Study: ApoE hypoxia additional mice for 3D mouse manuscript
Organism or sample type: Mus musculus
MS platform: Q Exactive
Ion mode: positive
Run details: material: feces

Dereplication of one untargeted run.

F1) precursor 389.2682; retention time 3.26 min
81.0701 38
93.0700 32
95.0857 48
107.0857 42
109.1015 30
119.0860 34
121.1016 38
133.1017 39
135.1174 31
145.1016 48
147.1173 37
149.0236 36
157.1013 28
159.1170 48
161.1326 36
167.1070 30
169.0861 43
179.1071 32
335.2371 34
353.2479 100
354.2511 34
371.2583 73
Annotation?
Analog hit: 9-acetyl-17-hydroxy-10,14-dimethyl-20-oxahexacyclo[11.9.0.0<2,10>.0<4,9>.0<14, 19>.0<19,21>]docosane | CC(=O)C12CCCCC1CC1C3CC4OC45CC(O)CCC5(C)C3CCC12C | [M+H]+ | delta +1.9793 | +O -CH2. Likely C24H36O4, observed as [M+H]+. The link is tentative.
Fragment ions: 81.0701: C6H9+ | 93.0700: C7H9+ | 95.0857: C7H11+ | 107.0857: C8H11+ | 109.1015: C8H13+ | 119.0860: C9H11+ | 121.1016: C9H13+ | 133.1017: C10H13+ | 135.1174: C10H15+ | 145.1016: C11H13+ | 147.1173: C11H15+ | 157.1013: C12H13+ | 159.1170: C12H15+ | 161.1326: C12H17+ | 179.1071: C11H15O2+ | 335.2371: C24H31O+ (3 H2O lost) | 353.2479: C24H33O2+ (2 H2O lost) | 371.2583: C24H35O3+ (H2O lost)

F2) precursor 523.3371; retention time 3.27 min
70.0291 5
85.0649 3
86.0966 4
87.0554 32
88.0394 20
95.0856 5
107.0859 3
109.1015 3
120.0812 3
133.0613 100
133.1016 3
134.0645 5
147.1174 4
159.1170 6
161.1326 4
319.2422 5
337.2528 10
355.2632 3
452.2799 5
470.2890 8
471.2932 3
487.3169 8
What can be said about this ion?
C28H47N2O7+; most likely C28H46N2O7 as [M+H]+. No structure assigned. Likely class: Steroids and steroid derivatives.
Fragment ions: 70.0291: C3H4NO+ | 86.0966: C5H12N+ | 87.0554: C3H7N2O+ | 88.0394: C3H6NO2+ | 95.0856: C7H11+ | 133.0613: C4H9N2O3+ | 159.1170: C12H15+ | 452.2799: C28H38NO4+ (H9NO3 lost) | 487.3169: C28H43N2O5+ (2 H2O lost)

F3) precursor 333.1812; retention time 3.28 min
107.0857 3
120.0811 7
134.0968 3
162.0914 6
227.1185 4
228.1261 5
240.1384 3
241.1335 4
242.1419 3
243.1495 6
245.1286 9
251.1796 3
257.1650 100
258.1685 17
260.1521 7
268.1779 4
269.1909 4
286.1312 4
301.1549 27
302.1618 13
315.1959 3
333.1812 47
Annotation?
C18H25N2O4+; most likely C18H24N2O4 as [M+H]+. No structure assigned.
Fragment ions: 120.0811: C8H10N+ | 162.0914: C10H12NO+ (C8H13NO3 lost) | 243.1495: C15H19N2O+ (C3H6O3 lost) | 245.1286: C14H17N2O2+ (C4H8O2 lost) | 257.1650: C16H21N2O+ (C2H4O3 lost) | 301.1549: C17H21N2O3+ (CH4O lost) | 333.1812: C18H25N2O4+ precursor

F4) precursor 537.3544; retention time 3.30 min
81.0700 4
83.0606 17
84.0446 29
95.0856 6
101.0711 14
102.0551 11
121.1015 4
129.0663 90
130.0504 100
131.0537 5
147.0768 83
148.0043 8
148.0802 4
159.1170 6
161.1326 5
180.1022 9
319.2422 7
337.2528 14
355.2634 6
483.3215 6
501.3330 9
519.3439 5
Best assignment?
Gln-CA, C29H48N2O7, [M+H]+, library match (level 2). SMILES CC(CCC(=O)NC(CCC(N)=O)C(=O)O)C1CCC2C3C(O)CC4CC(O)CCC4(C)C3CC(O)C12C Could also be Gln-aMCA (CC(CCC(=O)NC(CCC(N)=O)C(=O)O)C1CCC2C3C(O)C(O)C4CC(O)CCC4(C)C3CCC12C).
Fragment ions: 81.0700: C6H9+ | 83.0606: C4H7N2+ | 84.0446: C4H6NO+ | 95.0856: C7H11+ | 101.0711: C4H9N2O+ | 102.0551: C4H8NO2+ | 121.1015: C9H13+ | 129.0663: C5H9N2O2+ | 130.0504: C5H8NO3+ | 147.0768: C5H11N2O3+ | 159.1170: C12H15+ | 161.1326: C12H17+ | 355.2634: C24H35O2+ (C5H14N2O5 lost) | 483.3215: C29H43N2O4+ (3 H2O lost) | 501.3330: C29H45N2O5+ (2 H2O lost) | 519.3439: C29H47N2O6+ (H2O lost)

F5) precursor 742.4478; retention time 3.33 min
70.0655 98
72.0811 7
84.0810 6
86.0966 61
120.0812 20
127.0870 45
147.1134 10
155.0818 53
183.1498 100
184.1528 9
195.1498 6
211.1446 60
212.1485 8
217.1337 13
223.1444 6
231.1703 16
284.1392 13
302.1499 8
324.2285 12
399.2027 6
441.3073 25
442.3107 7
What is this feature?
C38H60N7O8+; most likely C38H59N7O8 as [M+H]+. No structure assigned. Likely class: Polypeptides.
Fragment ions: 70.0655: C4H8N+ | 72.0811: C4H10N+ | 84.0810: C5H10N+ | 86.0966: C5H12N+ | 120.0812: C8H10N+ | 127.0870: C6H11N2O+ | 147.1134: C6H15N2O2+ | 155.0818: C7H11N2O2+ | 183.1498: C10H19N2O+ | 195.1498: C11H19N2O+ | 211.1446: C11H19N2O2+ | 217.1337: C13H17N2O+ | 223.1444: C12H19N2O2+ | 231.1703: C11H23N2O3+ | 284.1392: C16H18N3O2+ | 302.1499: C16H20N3O3+ | 324.2285: C17H30N3O3+ | 441.3073: C22H41N4O5+
Candidates for C38H59N7O8 [M+H]+, with the chance of each: CCC(C)C(NC(=O)C(NC(=O)C1CCCN1C(=O)C(Cc1ccccc1)NC(=O)C1CCCN1C(=O)CN)C(C)CC)C(=O)NC(C(=O)O)C(C)C 0.48 | CCC(C)C(NC(=O)C1CCCN1C(=O)C(Cc1ccccc1)NC(=O)C1CCCN1C(=O)CN)C(=O)NC(CC(C)C)C(=O)NC(C(=O)O)C(C)C 0.12 | not listed 0.40

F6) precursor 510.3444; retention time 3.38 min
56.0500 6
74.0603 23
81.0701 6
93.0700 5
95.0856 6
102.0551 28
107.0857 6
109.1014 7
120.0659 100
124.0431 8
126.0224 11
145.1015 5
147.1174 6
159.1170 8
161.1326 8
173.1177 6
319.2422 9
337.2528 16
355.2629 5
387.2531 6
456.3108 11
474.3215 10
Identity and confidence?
C28H48NO7+; most likely C28H47NO7 as [M+H]+. No structure assigned. Likely class: Steroids and steroid derivatives.
Fragment ions: 56.0500: C3H6N+ | 74.0603: C3H8NO+ | 81.0701: C6H9+ | 93.0700: C7H9+ | 95.0856: C7H11+ | 102.0551: C4H8NO2+ | 107.0857: C8H11+ | 109.1014: C8H13+ | 120.0659: C4H10NO3+ | 145.1015: C11H13+ | 147.1174: C11H15+ | 159.1170: C12H15+ | 161.1326: C12H17+ | 173.1177: C9H17O3+ | 456.3108: C28H42NO4+ (3 H2O lost) | 474.3215: C28H44NO5+ (2 H2O lost)
Candidates for C28H47NO7 [M+H]+, with the chance of each: Thr-bMCA, CC(O)C(NC(=O)CCC(C)C1CCC2C3C(O)C(O)C4CC(O)CCC4(C)C3CCC12C)C(=O)O (in silico) 0.08 | Thr-CA, CC(O)C(NC(=O)CCC(C)C1CCC2C3C(O)CC4CC(O)CCC4(C)C3CC(O)C12C)C(=O)O 0.05 | not listed 0.87

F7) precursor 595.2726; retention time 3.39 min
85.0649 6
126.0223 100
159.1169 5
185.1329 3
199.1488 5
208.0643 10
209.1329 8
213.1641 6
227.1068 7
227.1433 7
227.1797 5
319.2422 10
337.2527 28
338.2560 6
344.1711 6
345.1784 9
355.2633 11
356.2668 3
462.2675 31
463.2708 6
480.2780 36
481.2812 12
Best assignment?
The ion is C26H47N2O9S2+. Another ion of the same compound would help confirm this.
Fragment ions: 85.0649: C5H9O+ | 126.0223: C2H8NO3S+ | 159.1169: C12H15+ | 199.1488: C15H19+ | 208.0643: C7H14NO4S+ | 213.1641: C16H21+ | 227.1433: C16H19O+ | 227.1797: C17H23+ | 355.2633: C24H35O2+

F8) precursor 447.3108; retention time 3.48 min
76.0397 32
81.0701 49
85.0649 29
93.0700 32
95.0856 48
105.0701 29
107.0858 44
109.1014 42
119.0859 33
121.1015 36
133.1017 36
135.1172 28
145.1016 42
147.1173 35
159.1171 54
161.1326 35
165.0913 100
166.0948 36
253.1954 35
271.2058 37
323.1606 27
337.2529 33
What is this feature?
The ion is C27H43O5+.
Fragment ions: 81.0701: C6H9+ | 85.0649: C5H9O+ | 93.0700: C7H9+ | 95.0856: C7H11+ | 105.0701: C8H9+ | 107.0858: C8H11+ | 109.1014: C8H13+ | 119.0859: C9H11+ | 121.1015: C9H13+ | 133.1017: C10H13+ | 135.1172: C10H15+ | 145.1016: C11H13+ | 147.1173: C11H15+ | 159.1171: C12H15+ | 161.1326: C12H17+ | 165.0913: C10H13O2+ | 253.1954: C19H25+ (C8H18O5 lost) | 271.2058: C19H27O+ (C8H16O4 lost) | 337.2529: C24H33O+ (C3H10O4 lost)

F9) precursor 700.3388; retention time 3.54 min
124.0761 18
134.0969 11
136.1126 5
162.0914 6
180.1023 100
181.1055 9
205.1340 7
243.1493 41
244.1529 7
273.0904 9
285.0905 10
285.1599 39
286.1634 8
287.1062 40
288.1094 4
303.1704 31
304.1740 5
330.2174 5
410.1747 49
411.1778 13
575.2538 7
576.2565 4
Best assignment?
C35H50N5O8S+; most likely C35H49N5O8S as [M+H]+. No structure assigned. Likely class: Tetrapyrroles and derivatives.
Fragment ions: 124.0761: C7H10NO+ | 134.0969: C9H12N+ | 136.1126: C9H14N+ | 162.0914: C10H12NO+ | 180.1023: C10H14NO2+ | 205.1340: C12H17N2O+ | 243.1493: C15H19N2O+ | 273.0904: C11H17N2O4S+ | 303.1704: C17H23N2O3+ | 330.2174: C19H28N3O2+ | 410.1747: C19H28N3O5S+ | 575.2538: C28H39N4O7S+ (C7H11NO lost)
Candidates for C35H49N5O8S [M+H]+, with the chance of each: CCC1=C(C)C(Cc2[nH]c(Cc3[nH]c(CC4NC(=O)C(C)=C4CC)c(C)c3CCC(=O)O)c(CCC(=O)NCCS(=O)(=O)O)c2C)NC1=O (in silico) 0.06 | CCC1=C(C)C(Cc2[nH]c(Cc3[nH]c(CC4NC(=O)C(C)=C4CC)c(C)c3CCC(=O)NCCS(=O)(=O)O)c(CCC(=O)O)c2C)NC1=O (in silico) 0.05 | not listed 0.89

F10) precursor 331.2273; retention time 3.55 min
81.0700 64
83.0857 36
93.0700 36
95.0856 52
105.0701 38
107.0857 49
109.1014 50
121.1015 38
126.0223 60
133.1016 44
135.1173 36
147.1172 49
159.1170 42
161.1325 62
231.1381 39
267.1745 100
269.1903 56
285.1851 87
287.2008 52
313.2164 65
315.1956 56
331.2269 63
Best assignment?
The ion is C21H31O3+.
Fragment ions: 81.0700: C6H9+ | 83.0857: C6H11+ | 93.0700: C7H9+ | 95.0856: C7H11+ | 105.0701: C8H9+ | 107.0857: C8H11+ | 109.1014: C8H13+ | 121.1015: C9H13+ | 133.1016: C10H13+ (C11H18O3 lost) | 135.1173: C10H15+ (C11H16O3 lost) | 147.1172: C11H15+ (C10H16O3 lost) | 159.1170: C12H15+ (C9H16O3 lost) | 161.1325: C12H17+ (C9H14O3 lost) | 231.1381: C15H19O2+ (C6H12O lost) | 267.1745: C19H23O+ (C2H8O2 lost) | 269.1903: C19H25O+ (C2H6O2 lost) | 285.1851: C19H25O2+ (C2H6O lost) | 287.2008: C19H27O2+ (C2H4O lost) | 313.2164: C21H29O2+ (H2O lost) | 315.1956: C20H27O3+ (CH4 lost) | 331.2269: C21H31O3+ precursor

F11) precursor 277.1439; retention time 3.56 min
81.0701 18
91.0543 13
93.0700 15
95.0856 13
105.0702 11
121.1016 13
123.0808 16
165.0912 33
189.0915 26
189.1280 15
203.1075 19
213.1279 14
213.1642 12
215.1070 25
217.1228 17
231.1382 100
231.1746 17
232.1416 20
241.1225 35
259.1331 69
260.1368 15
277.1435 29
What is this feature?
The ion is C16H21O4+.
Fragment ions: 81.0701: C6H9+ (C10H12O4 lost) | 91.0543: C7H7+ (C9H14O4 lost) | 93.0700: C7H9+ (C9H12O4 lost) | 95.0856: C7H11+ (C9H10O4 lost) | 105.0702: C8H9+ (C8H12O4 lost) | 121.1016: C9H13+ (C7H8O4 lost) | 123.0808: C8H11O+ (C8H10O3 lost) | 165.0912: C10H13O2+ (C6H8O2 lost) | 189.0915: C12H13O2+ (C4H8O2 lost) | 189.1280: C13H17O+ (C3H4O3 lost) | 203.1075: C13H15O2+ (C3H6O2 lost) | 213.1279: C15H17O+ (CH2O2 + H2O lost) | 215.1070: C14H15O2+ (C2H6O2 lost) | 217.1228: C14H17O2+ (C2H4O2 lost) | 231.1382: C15H19O2+ (CH2O2 lost) | 241.1225: C16H17O2+ (2 H2O lost) | 259.1331: C16H19O3+ (H2O lost) | 277.1435: C16H21O4+ precursor
Candidates, with the chance of each: CC1=C(C)C(=O)C(CCC2(C)CCC(=O)O2)=C(C)C1=O as [M+H]+ 0.17 | Tocopheronic acid, CC1=C(C)C(=O)C(CCC(C)(O)CCC(=O)O)=C(C)C1=O as [M+H-H2O]+ 0.11 | CC(=CCC1=C(C)C(=O)C(C)=C(C)C1=O)CCC(=O)O as [M+H]+ 0.09 | not listed 0.63

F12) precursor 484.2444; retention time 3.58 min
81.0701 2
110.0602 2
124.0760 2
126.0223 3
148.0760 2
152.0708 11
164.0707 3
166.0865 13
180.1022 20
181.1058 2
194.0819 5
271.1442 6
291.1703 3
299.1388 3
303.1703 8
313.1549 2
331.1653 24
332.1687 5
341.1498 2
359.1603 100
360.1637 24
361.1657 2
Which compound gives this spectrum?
C26H34N3O6+; most likely C26H33N3O6 as [M+H]+. No structure assigned. Likely class: Tetrapyrroles and derivatives.
Fragment ions: 152.0708: C8H10NO2+ | 166.0865: C9H12NO2+ | 180.1022: C10H14NO2+ | 194.0819: C10H12NO3+ | 271.1442: C16H19N2O2+ | 303.1703: C17H23N2O3+ (C9H11NO3 lost) | 331.1653: C18H23N2O4+ (C8H11NO2 lost) | 359.1603: C19H23N2O5+ (C7H11NO lost)

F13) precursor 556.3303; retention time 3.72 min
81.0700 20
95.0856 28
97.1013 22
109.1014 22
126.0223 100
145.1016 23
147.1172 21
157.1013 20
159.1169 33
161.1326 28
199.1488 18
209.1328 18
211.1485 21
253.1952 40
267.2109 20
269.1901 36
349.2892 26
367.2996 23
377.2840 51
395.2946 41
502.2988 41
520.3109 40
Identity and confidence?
C29H50NO7S+; most likely C29H49NO7S as [M+H]+. No structure assigned. Likely class: Steroids and steroid derivatives.
Fragment ions: 81.0700: C6H9+ | 95.0856: C7H11+ | 97.1013: C7H13+ | 109.1014: C8H13+ | 126.0223: C2H8NO3S+ | 145.1016: C11H13+ | 147.1172: C11H15+ | 157.1013: C12H13+ | 159.1169: C12H15+ | 161.1326: C12H17+ | 199.1488: C15H19+ | 209.1328: C16H17+ | 211.1485: C16H19+ | 253.1952: C19H25+ | 267.2109: C20H27+ | 269.1901: C19H25O+ | 349.2892: C26H37+ | 367.2996: C26H39O+ (C3H11NO6S lost) | 377.2840: C27H37O+ (C2H13NO6S lost) | 395.2946: C27H39O2+ (C2H11NO5S lost) | 502.2988: C29H44NO4S+ (3 H2O lost) | 520.3109: C29H46NO5S+ (2 H2O lost)

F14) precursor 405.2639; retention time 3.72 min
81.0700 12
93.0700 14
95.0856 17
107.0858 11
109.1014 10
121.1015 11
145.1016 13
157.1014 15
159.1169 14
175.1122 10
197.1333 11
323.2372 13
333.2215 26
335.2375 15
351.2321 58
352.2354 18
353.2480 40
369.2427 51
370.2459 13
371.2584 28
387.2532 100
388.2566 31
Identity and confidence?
The ion is C24H37O5+. Likely class: Steroids and steroid derivatives. May be an in-source fragment.
Fragment ions: 81.0700: C6H9+ | 93.0700: C7H9+ | 95.0856: C7H11+ | 107.0858: C8H11+ | 109.1014: C8H13+ | 121.1015: C9H13+ | 145.1016: C11H13+ | 157.1014: C12H13+ | 159.1169: C12H15+ | 175.1122: C12H15O+ | 197.1333: C15H17+ | 323.2372: C23H31O+ (CH6O4 lost) | 333.2215: C24H29O+ (H8O4 lost) | 351.2321: C24H31O2+ (3 H2O lost) | 369.2427: C24H33O3+ (2 H2O lost) | 387.2532: C24H35O4+ (H2O lost)

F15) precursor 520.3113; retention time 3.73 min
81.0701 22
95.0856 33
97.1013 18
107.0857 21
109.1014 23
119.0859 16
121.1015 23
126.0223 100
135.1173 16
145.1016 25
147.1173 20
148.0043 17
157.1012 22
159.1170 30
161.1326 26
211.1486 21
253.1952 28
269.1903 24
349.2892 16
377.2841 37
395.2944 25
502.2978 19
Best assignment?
Precursor ion composition C29H46NO5S+; no structure assigned. Possibly an in-source product of F13.
Fragment ions: 81.0701: C6H9+ | 95.0856: C7H11+ | 97.1013: C7H13+ | 107.0857: C8H11+ | 109.1014: C8H13+ | 119.0859: C9H11+ | 121.1015: C9H13+ | 126.0223: C2H8NO3S+ | 135.1173: C10H15+ | 145.1016: C11H13+ | 147.1173: C11H15+ | 157.1012: C12H13+ | 159.1170: C12H15+ | 161.1326: C12H17+ | 211.1486: C16H19+ | 253.1952: C19H25+ | 269.1903: C19H25O+ | 349.2892: C26H37+ (C3H9NO5S lost) | 377.2841: C27H37O+ (C2H9NO4S lost) | 395.2944: C27H39O2+ (C2H7NO3S lost) | 502.2978: C29H44NO4S+ (H2O lost)

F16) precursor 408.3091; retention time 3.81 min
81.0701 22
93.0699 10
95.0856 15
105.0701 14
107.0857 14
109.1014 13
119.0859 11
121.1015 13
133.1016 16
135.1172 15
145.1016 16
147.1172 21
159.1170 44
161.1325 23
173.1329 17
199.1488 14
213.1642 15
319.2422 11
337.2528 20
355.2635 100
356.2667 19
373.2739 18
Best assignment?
The ion is C24H42NO4+. Likely class: Steroids and steroid derivatives.
Fragment ions: 81.0701: C6H9+ | 93.0699: C7H9+ | 95.0856: C7H11+ | 105.0701: C8H9+ | 107.0857: C8H11+ | 109.1014: C8H13+ | 119.0859: C9H11+ | 121.1015: C9H13+ | 133.1016: C10H13+ | 135.1172: C10H15+ | 145.1016: C11H13+ | 147.1172: C11H15+ | 159.1170: C12H15+ | 161.1325: C12H17+ | 173.1329: C13H17+ | 199.1488: C15H19+ | 213.1642: C16H21+ (C8H21NO4 lost) | 319.2422: C24H31+ (H11NO4 lost) | 337.2528: C24H33O+ (H9NO3 lost) | 355.2635: C24H35O2+ (2 H2O + NH3 lost) | 373.2739: C24H37O3+ (H2O + NH3 lost)
Candidates for C24H38O4 [M+NH4]+, with the chance of each: Apocholic acid, CC(CCC(=O)O)C1CCC2=C3CCC4CC(O)CCC4(C)C3CC(O)C21C 0.37 | 7alpha-hydroxy-3-oxo-5beta-cholan-24-oate, CC(CCC(=O)O)C1CCC2C3C(O)CC4CC(=O)CCC4(C)C3CCC12C 0.07 | not listed 0.56

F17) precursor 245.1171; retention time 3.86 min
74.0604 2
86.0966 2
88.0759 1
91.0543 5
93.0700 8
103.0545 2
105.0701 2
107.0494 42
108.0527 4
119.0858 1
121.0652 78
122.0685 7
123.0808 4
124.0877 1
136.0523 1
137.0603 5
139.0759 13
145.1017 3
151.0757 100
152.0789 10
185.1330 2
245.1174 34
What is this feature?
The ion is C15H17O3+. Likely class: Stilbenes.
Fragment ions: 91.0543: C7H7+ (C8H10O3 lost) | 93.0700: C7H9+ (C8H8O3 lost) | 107.0494: C7H7O+ (C8H10O2 lost) | 121.0652: C8H9O+ (C7H8O2 lost) | 123.0808: C8H11O+ (C7H6O2 lost) | 137.0603: C8H9O2+ (C7H8O lost) | 139.0759: C8H11O2+ (C7H6O lost) | 151.0757: C9H11O2+ (C6H6O lost) | 245.1174: C15H17O3+ precursor

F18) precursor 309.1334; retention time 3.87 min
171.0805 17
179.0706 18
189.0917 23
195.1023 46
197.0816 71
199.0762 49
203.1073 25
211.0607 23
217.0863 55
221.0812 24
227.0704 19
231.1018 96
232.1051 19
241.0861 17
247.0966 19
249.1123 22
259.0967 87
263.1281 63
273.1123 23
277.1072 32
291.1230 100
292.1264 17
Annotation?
C16H21O6+; most likely C16H20O6 as [M+H]+. No structure assigned. Likely class: Prenol lipids.
Fragment ions: 171.0805: C12H11O+ (C4H10O5 lost) | 179.0706: C10H11O3+ (C6H10O3 lost) | 189.0917: C12H13O2+ (C4H8O4 lost) | 195.1023: C11H15O3+ (C5H6O3 lost) | 197.0816: C10H13O4+ (C6H8O2 lost) | 199.0762: C13H11O2+ (C3H10O4 lost) | 203.1073: C13H15O2+ (C3H6O4 lost) | 211.0607: C10H11O5+ (C6H10O lost) | 217.0863: C13H13O3+ (C3H8O3 lost) | 221.0812: C12H13O4+ (C4H8O2 lost) | 227.0704: C14H11O3+ (C2H10O3 lost) | 231.1018: C14H15O3+ (C2H6O3 lost) | 241.0861: C15H13O3+ (CH8O3 lost) | 247.0966: C14H15O4+ (C2H6O2 lost) | 249.1123: C14H17O4+ (C2H4O2 lost) | 259.0967: C15H15O4+ (CH6O2 lost) | 263.1281: C15H19O4+ (CH2O2 lost) | 273.1123: C16H17O4+ (2 H2O lost) | 277.1072: C15H17O5+ (CH4O lost) | 291.1230: C16H19O5+ (H2O lost)
Candidates for C16H20O6 [M+H]+, with the chance of each: COC1=C(OC)C(=O)C(CCC2(C)CCC(=O)O2)=C(C)C1=O 0.30 | COC1=C(OC)C(=O)C(CC=C(C)CCC(=O)O)=C(C)C1=O 0.17 | COCC12C(=O)C(OC)=CC(=O)C1CC=C(C)C2CC(=O)O 0.09 | C=CCC1=C(C(C)(C)CC(=O)O)C(=O)C(OC)=C(OC)C1=O 0.04 | not listed 0.40

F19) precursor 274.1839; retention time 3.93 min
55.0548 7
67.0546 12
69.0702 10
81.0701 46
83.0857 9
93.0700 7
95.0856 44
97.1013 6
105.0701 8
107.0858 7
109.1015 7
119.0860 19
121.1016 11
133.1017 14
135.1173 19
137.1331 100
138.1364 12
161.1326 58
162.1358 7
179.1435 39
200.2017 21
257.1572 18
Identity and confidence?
The ion is C14H28NO2S+.
Fragment ions: 55.0548: C4H7+ | 67.0546: C5H7+ | 69.0702: C5H9+ | 81.0701: C6H9+ (C8H19NO2S lost) | 83.0857: C6H11+ (C8H17NO2S lost) | 93.0700: C7H9+ (C7H19NO2S lost) | 95.0856: C7H11+ (C7H17NO2S lost) | 97.1013: C7H13+ (C7H15NO2S lost) | 105.0701: C8H9+ (C6H19NO2S lost) | 107.0858: C8H11+ (C6H17NO2S lost) | 109.1015: C8H13+ (C6H15NO2S lost) | 119.0860: C9H11+ (C5H17NO2S lost) | 121.1016: C9H13+ (C5H15NO2S lost) | 133.1017: C10H13+ (C4H15NO2S lost) | 135.1173: C10H15+ (C4H13NO2S lost) | 137.1331: C10H17+ (C4H11NO2S lost) | 161.1326: C12H17+ (C2H11NO2S lost) | 179.1435: C12H19O+ (C2H9NOS lost) | 200.2017: C12H26NO+ (C2H2OS lost) | 257.1572: C14H25O2S+ (NH3 lost)

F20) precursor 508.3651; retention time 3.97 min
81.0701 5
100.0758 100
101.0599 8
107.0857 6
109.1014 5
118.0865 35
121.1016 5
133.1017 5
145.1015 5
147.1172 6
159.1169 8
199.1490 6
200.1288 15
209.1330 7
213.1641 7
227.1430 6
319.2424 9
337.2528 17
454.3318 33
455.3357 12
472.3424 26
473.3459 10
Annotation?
C29H50NO6+; most likely C29H49NO6 as [M+H]+. No structure assigned. Likely class: Steroids and steroid derivatives.
Fragment ions: 81.0701: C6H9+ | 100.0758: C5H10NO+ | 101.0599: C5H9O2+ | 107.0857: C8H11+ | 109.1014: C8H13+ | 118.0865: C5H12NO2+ | 121.1016: C9H13+ | 133.1017: C10H13+ | 145.1015: C11H13+ | 147.1172: C11H15+ | 159.1169: C12H15+ | 199.1490: C15H19+ | 200.1288: C10H18NO3+ | 209.1330: C16H17+ | 213.1641: C16H21+ | 227.1430: C16H19O+ | 454.3318: C29H44NO3+ (3 H2O lost) | 472.3424: C29H46NO4+ (2 H2O lost)
